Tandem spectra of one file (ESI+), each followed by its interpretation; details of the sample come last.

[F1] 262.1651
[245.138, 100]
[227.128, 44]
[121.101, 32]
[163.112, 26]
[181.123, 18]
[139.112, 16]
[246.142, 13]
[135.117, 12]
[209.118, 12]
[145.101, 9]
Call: The ion is C12H24NO5+. Estimated probability 1.00. Elutes at 189 s.
Peak assignments: 245.138: C12H21O5+ (NH3 lost); 227.128: C12H19O4+ (H2O + NH3 lost); 209.118: C12H17O3+ (2 H2O + NH3 lost); 181.123: C11H17O2+ (CH7NO3 lost); 163.112: C11H15O+ (CH9NO4 lost); 145.101: C11H13+; 139.112: C9H15O+; 135.117: C10H15+; 121.101: C9H13+

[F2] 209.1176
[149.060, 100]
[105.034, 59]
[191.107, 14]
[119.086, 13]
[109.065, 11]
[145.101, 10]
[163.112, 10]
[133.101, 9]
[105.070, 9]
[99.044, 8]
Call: The ion is C12H17O3+. Estimated probability 1.00. Elutes at 189 s.
Peak assignments: 191.107: C12H15O2+ (H2O lost); 163.112: C11H15O+ (CH2O2 lost); 149.060: C9H9O2+ (C3H8O lost); 145.101: C11H13+ (CH2O2 + H2O lost); 133.101: C10H13+ (C2H4O3 lost); 119.086: C9H11+ (C3H6O3 lost); 109.065: C7H9O+; 105.070: C8H9+; 105.034: C7H5O+; 99.044: C5H7O2+

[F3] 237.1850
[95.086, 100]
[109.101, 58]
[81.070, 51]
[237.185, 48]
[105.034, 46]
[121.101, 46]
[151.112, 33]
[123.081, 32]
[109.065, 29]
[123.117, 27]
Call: Ion C15H25O2+, likely [M+H]+ of C15H24O2; structure open. Estimated probability 0.94. Elutes at 190 s.
Structure candidates for C15H24O2 [M+H]+, most likely first: CC(C=CC1(O)C(C)=CCCC1(C)C)=CCO 4%; 3,7,11-trimethyldodeca-2,4,6,11-tetraene-1,10-diol, C=C(C)C(O)CCC(C)=CC=CC(C)=CCO 4%; CC(C=CC1C(C)=CC(O)CC1(C)C)=CCO 3%; not listed 89%
Peak assignments: 237.185: C15H25O2+ precursor; 151.112: C10H15O+ (C5H10O lost); 123.117: C9H15+; 123.081: C8H11O+; 121.101: C9H13+; 109.101: C8H13+; 109.065: C7H9O+; 105.034: C7H5O+; 95.086: C7H11+; 81.070: C6H9+

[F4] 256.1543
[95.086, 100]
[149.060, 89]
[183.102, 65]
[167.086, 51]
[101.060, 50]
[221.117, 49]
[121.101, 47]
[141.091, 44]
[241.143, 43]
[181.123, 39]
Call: The ion is C13H22NO4+. Likely class: Benzene and substituted derivatives. Estimated probability 0.98. Elutes at 190 s.
Peak assignments: 221.117: C13H17O3+ (H2O + NH3 lost); 183.102: C10H15O3+ (C3H7NO lost); 181.123: C11H17O2+ (C2H5NO2 lost); 167.086: C13H11+ (H11NO4 lost); 141.091: C8H13O2+; 121.101: C9H13+; 101.060: C5H9O2+; 95.086: C7H11+

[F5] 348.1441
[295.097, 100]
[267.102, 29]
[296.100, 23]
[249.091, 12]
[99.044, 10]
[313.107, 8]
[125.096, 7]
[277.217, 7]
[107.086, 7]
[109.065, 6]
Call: Ion C18H22NO6+, likely [M+NH4]+ of C18H18O6; structure open. Estimated probability 0.95. Elutes at 191 s.
Structure candidates for C18H18O6 [M+NH4]+, most likely first: O=C(O)CCc1ccc(O)c(-c2cc(CCC(=O)O)ccc2O)c1 20%; 2,2-bis(3-hydroxyphenyl)hexanedioic acid, O=C(O)CCCC(C(=O)O)(c1cccc(O)c1)c1cccc(O)c1 5%; not listed 75%
Peak assignments: 313.107: C18H17O5+ (H2O + NH3 lost); 295.097: C18H15O4+ (2 H2O + NH3 lost); 267.102: C17H15O3+ (CH7NO3 lost); 249.091: C17H13O2+ (CH9NO4 lost); 125.096: C8H13O+; 109.065: C7H9O+; 107.086: C8H11+; 99.044: C5H7O2+

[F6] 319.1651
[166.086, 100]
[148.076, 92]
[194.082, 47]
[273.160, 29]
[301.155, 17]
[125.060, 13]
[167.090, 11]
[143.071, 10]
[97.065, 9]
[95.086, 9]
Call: Ion C17H23N2O4+, likely [M+H]+ of C17H22N2O4; structure open. Estimated probability 0.90. Elutes at 193 s.
Peak assignments: 301.155: C17H21N2O3+ (H2O lost); 273.160: C16H21N2O2+ (CH2O2 lost); 194.082: C10H12NO3+; 166.086: C9H12NO2+; 148.076: C9H10NO+; 143.071: C7H11O3+; 125.060: C7H9O2+; 97.065: C6H9O+; 95.086: C7H11+

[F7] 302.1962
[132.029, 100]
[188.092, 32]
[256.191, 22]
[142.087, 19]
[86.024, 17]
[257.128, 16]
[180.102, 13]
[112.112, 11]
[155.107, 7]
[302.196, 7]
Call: Ion C15H28NO5+, likely [M+H]+ of C15H27NO5; structure open. Likely class: Carboxylic acids and derivatives. Estimated probability 0.98. Elutes at 193 s.
Peak assignments: 302.196: C15H28NO5+ precursor; 256.191: C14H26NO3+ (CH2O2 lost); 188.092: C8H14NO4+; 155.107: C9H15O2+; 142.087: C7H12NO2+; 132.029: C4H6NO4+; 112.112: C7H14N+; 86.024: C3H4NO2+

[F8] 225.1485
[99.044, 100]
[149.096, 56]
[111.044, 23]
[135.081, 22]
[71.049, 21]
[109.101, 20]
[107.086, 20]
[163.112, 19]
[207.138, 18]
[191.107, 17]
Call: The ion is C13H21O3+. Estimated probability 1.00. Elutes at 193 s.
Peak assignments: 207.138: C13H19O2+ (H2O lost); 191.107: C12H15O2+ (CH6O lost); 163.112: C11H15O+ (C2H6O2 lost); 149.096: C10H13O+ (C3H8O2 lost); 135.081: C9H11O+ (C4H10O2 lost); 111.044: C6H7O2+; 109.101: C8H13+; 107.086: C8H11+; 99.044: C5H7O2+; 71.049: C4H7O+

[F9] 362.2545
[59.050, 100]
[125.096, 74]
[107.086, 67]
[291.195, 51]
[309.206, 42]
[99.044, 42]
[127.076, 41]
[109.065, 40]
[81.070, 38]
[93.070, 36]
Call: Ion C18H36NO6+, likely [M+NH4]+ of C18H32O6; structure open. Estimated probability 0.99. Elutes at 194 s.
Structure candidates for C18H32O6 [M+NH4]+, most likely first: delta14-10-PhytoF, CCC(O)C=CC1OC(C(O)CCCCCCCC(=O)O)CC1O 6%; delta14-9-PhytoF, CCC(O)C=CC(O)C1CC(O)C(CCCCCCCC(=O)O)O1 5%; FA 18:2+4O, CCC(O)C1CC(O)C(C=CC(O)CCCCCCCC(=O)O)O1 4%; not listed 85%
Peak assignments: 309.206: C18H29O4+ (2 H2O + NH3 lost); 291.195: C18H27O3+ (H9NO3 lost); 127.076: C7H11O2+; 125.096: C8H13O+; 109.065: C7H9O+; 107.086: C8H11+; 99.044: C5H7O2+; 93.070: C7H9+; 81.070: C6H9+; 59.050: C3H7O+

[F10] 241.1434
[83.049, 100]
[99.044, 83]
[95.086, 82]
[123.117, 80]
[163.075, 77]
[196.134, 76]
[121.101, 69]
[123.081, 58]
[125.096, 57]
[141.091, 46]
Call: The ion is C13H21O4+. Estimated probability 0.93. Elutes at 194 s.
Peak assignments: 163.075: C10H11O2+ (C3H10O2 lost); 141.091: C8H13O2+; 125.096: C8H13O+; 123.117: C9H15+; 123.081: C8H11O+; 121.101: C9H13+; 99.044: C5H7O2+; 95.086: C7H11+; 83.049: C5H7O+

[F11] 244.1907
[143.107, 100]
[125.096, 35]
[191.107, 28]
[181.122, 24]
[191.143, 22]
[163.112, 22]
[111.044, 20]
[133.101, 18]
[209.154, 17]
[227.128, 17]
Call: Ion C13H26NO3+, likely [M+NH4]+ of C13H22O3; structure open. Estimated probability 0.95. Elutes at 194 s.
Peak assignments: 209.154: C13H21O2+ (H2O + NH3 lost); 191.143: C13H19O+ (2 H2O + NH3 lost); 181.122: C11H17O2+ (C2H9NO lost); 163.112: C11H15O+ (C2H11NO2 lost); 143.107: C8H15O2+; 133.101: C10H13+; 125.096: C8H13O+; 111.044: C6H7O2+

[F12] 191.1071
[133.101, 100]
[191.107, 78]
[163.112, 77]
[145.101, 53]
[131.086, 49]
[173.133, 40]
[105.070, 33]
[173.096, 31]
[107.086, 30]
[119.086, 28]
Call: The ion is C12H15O2+. Estimated probability 1.00. Elutes at 195 s.
Peak assignments: 191.107: C12H15O2+ precursor; 173.096: C12H13O+ (H2O lost); 163.112: C11H15O+ (CO lost); 145.101: C11H13+ (CH2O2 lost); 133.101: C10H13+ (C2H2O2 lost); 131.086: C10H11+ (C2H4O2 lost); 119.086: C9H11+ (C3H4O2 lost); 107.086: C8H11+ (C4H4O2 lost); 105.070: C8H9+ (C4H6O2 lost)

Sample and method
Organism or sample type: Homo sapiens
Mass spectrometer: Q Exactive
Study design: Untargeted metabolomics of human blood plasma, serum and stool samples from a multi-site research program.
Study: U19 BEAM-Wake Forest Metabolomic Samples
